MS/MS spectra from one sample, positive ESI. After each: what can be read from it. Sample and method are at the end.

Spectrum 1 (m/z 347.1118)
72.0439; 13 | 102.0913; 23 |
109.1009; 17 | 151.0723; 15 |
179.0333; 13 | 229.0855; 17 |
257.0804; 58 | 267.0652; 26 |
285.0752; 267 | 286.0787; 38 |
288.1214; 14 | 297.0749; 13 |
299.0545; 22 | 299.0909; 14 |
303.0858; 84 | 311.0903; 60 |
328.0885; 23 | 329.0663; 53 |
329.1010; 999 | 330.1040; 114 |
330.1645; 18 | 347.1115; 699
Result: C18H19O7+; most likely C18H18O7 as [M+H]+. No structure assigned. (p = 0.88). RT 3.5 min.
Assigned peaks: m/z 347.1115 precursor | m/z 329.1010 C18H17O6+ (loss of H2O) | m/z 311.0903 C18H15O5+ (loss of 2 H2O) | m/z 303.0858 C16H15O6+ (loss of C2H4O) | m/z 285.0752 C16H13O5+ (loss of C2H6O2) | m/z 257.0804 C15H13O4+ (loss of C3H6O3)

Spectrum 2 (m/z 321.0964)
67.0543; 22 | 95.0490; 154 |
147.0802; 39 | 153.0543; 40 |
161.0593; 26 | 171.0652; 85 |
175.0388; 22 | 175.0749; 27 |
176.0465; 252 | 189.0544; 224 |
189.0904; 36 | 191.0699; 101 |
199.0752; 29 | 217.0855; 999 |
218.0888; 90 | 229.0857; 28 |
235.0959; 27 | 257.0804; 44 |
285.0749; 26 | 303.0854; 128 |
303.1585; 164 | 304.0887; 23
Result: C16H17O7+; most likely C16H16O7 as [M+H]+. No structure assigned. (p = 0.92). RT 3.5 min.
Assigned peaks: m/z 303.0854 C16H15O6+ (loss of H2O) | m/z 257.0804 C15H13O4+ (loss of CH2O2 + H2O) | m/z 217.0855 C13H13O3+ | m/z 191.0699 C11H11O3+ | m/z 189.0544 C11H9O3+ | m/z 176.0465 C10H8O3+• | m/z 171.0652 C8H11O4+ | m/z 153.0543 C8H9O3+ | m/z 95.0490 C6H7O+

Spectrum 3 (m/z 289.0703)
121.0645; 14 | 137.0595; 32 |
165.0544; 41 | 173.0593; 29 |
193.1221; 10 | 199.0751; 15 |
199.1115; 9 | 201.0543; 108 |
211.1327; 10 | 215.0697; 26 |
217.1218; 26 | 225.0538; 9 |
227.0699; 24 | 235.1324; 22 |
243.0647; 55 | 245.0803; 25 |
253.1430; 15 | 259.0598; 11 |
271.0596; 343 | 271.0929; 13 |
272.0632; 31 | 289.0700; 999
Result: The ion is C15H13O6+. (p = 1.00). RT 3.5 min.
Assigned peaks: m/z 289.0700 precursor | m/z 271.0596 C15H11O5+ (loss of H2O) | m/z 245.0803 C14H13O4+ (loss of CO2) | m/z 243.0647 C14H11O4+ (loss of CH2O2) | m/z 227.0699 C14H11O3+ (loss of CH2O3) | m/z 215.0697 C13H11O3+ (loss of C2H2O3) | m/z 201.0543 C12H9O3+ (loss of C3H4O3) | m/z 199.0751 C13H11O2+ (loss of C2H2O4) | m/z 173.0593 C11H9O2+ | m/z 165.0544 C9H9O3+ | m/z 137.0595 C8H9O2+ | m/z 121.0645 C8H9O+

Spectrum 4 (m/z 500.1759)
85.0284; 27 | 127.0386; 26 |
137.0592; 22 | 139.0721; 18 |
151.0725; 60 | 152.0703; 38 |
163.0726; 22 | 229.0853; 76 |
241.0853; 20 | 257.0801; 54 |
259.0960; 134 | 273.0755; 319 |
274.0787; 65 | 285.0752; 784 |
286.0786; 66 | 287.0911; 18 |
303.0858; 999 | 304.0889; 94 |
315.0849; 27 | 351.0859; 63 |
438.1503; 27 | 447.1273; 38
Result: C22H30NO12+; most likely C22H26O12 as [M+NH4]+. No structure assigned. (p = 0.97). RT 3.6 min.
Assigned peaks: m/z 351.0859 C20H15O6+ | m/z 303.0858 C16H15O6+ | m/z 273.0755 C15H13O5+ | m/z 259.0960 C15H15O4+ | m/z 257.0801 C15H13O4+ | m/z 229.0853 C14H13O3+

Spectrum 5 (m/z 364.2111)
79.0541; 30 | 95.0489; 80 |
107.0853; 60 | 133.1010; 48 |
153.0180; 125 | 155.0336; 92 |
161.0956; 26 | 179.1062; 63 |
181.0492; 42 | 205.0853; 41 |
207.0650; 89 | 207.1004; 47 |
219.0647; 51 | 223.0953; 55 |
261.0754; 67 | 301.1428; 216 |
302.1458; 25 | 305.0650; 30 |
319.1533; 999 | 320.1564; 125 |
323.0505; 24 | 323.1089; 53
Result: The ion is C20H30NO5+. (p = 0.98). RT 3.7 min.
Assigned peaks: m/z 319.1533 C18H23O5+ (loss of C2H7N) | m/z 301.1428 C18H21O4+ (loss of C2H9NO) | m/z 223.0953 C12H15O4+ | m/z 219.0647 C12H11O4+ | m/z 207.1004 C12H15O3+ | m/z 207.0650 C11H11O4+ | m/z 205.0853 C12H13O3+ | m/z 181.0492 C9H9O4+ | m/z 179.1062 C11H15O2+ | m/z 155.0336 C7H7O4+ | m/z 153.0180 C7H5O4+ | m/z 133.1010 C10H13+ | m/z 107.0853 C8H11+ | m/z 95.0489 C6H7O+

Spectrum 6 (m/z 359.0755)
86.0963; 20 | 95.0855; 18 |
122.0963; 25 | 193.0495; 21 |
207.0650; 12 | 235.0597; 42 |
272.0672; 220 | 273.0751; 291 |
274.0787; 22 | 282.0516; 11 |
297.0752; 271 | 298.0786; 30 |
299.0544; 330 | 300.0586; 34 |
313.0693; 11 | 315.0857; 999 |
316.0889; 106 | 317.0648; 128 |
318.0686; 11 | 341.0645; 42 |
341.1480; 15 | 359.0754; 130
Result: C18H15O8+; most likely C18H14O8 as [M+H]+. No structure assigned. (p = 0.99). RT 3.7 min.
Assigned peaks: m/z 359.0754 precursor | m/z 341.0645 C18H13O7+ (loss of H2O) | m/z 317.0648 C16H13O7+ (loss of C2H2O) | m/z 315.0857 C17H15O6+ (loss of CO2) | m/z 299.0544 C16H11O6+ (loss of C2H4O2) | m/z 297.0752 C17H13O5+ (loss of CH2O3) | m/z 273.0751 C15H13O5+ (loss of C3H2O3) | m/z 272.0672 C15H12O5+• | m/z 235.0597 C12H11O5+

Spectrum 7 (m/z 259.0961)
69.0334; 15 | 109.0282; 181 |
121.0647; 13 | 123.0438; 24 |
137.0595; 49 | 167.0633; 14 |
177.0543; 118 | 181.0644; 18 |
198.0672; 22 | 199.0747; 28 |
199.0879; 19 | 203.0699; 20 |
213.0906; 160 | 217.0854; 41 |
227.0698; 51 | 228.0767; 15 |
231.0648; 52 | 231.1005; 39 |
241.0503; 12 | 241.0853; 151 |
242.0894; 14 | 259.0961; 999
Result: The ion is C15H15O4+. (p = 1.00). RT 3.7 min.
Assigned peaks: m/z 259.0961 precursor | m/z 241.0853 C15H13O3+ (loss of H2O) | m/z 231.1005 C14H15O3+ (loss of CO) | m/z 231.0648 C13H11O4+ (loss of C2H4) | m/z 227.0698 C14H11O3+ (loss of CH4O) | m/z 217.0854 C13H13O3+ (loss of C2H2O) | m/z 213.0906 C14H13O2+ (loss of CH2O2) | m/z 203.0699 C12H11O3+ (loss of C3H4O) | m/z 199.0747 C13H11O2+ (loss of C2H4O2) | m/z 198.0672 C13H10O2+• | m/z 181.0644 C13H9O+ (loss of C2H6O3) | m/z 177.0543 C10H9O3+ (loss of C5H6O) | m/z 137.0595 C8H9O2+ | m/z 123.0438 C7H7O2+ | m/z 121.0647 C8H9O+ | m/z 109.0282 C6H5O2+ | m/z 69.0334 C4H5O+

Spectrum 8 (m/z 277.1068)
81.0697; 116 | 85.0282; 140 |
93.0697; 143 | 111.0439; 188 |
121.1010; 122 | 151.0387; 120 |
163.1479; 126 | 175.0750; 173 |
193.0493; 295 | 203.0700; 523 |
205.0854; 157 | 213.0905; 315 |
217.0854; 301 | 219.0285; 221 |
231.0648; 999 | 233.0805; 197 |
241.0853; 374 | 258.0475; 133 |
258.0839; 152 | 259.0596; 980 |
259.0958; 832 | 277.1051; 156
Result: The ion is C15H17O5+. (p = 0.99). RT 3.7 min.
Assigned peaks: m/z 277.1051 precursor | m/z 259.0958 C15H15O4+ (loss of H2O) | m/z 241.0853 C15H13O3+ (loss of 2 H2O) | m/z 233.0805 C13H13O4+ (loss of C2H4O) | m/z 231.0648 C13H11O4+ (loss of C2H6O) | m/z 219.0285 C11H7O5+ (loss of C4H10) | m/z 217.0854 C13H13O3+ (loss of C2H4O2) | m/z 213.0905 C14H13O2+ (loss of CH2O2 + H2O) | m/z 205.0854 C12H13O3+ (loss of C3H4O2) | m/z 203.0700 C12H11O3+ (loss of C3H6O2) | m/z 193.0493 C10H9O4+ (loss of C5H8O) | m/z 175.0750 C11H11O2+ | m/z 151.0387 C8H7O3+ | m/z 111.0439 C6H7O2+ | m/z 93.0697 C7H9+ | m/z 85.0282 C4H5O2+ | m/z 81.0697 C6H9+

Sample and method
Sample origin: Alternaria
MS platform: Q Exactive
Preparation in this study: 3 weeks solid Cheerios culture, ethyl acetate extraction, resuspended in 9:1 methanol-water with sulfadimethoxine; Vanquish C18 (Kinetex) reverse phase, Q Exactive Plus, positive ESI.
Time: 3 weeks
Material: fungal culture extract
Extract: ethyl acetate
Method: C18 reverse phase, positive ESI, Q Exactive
Data set: Chemical and Genetic Fungal Diversity
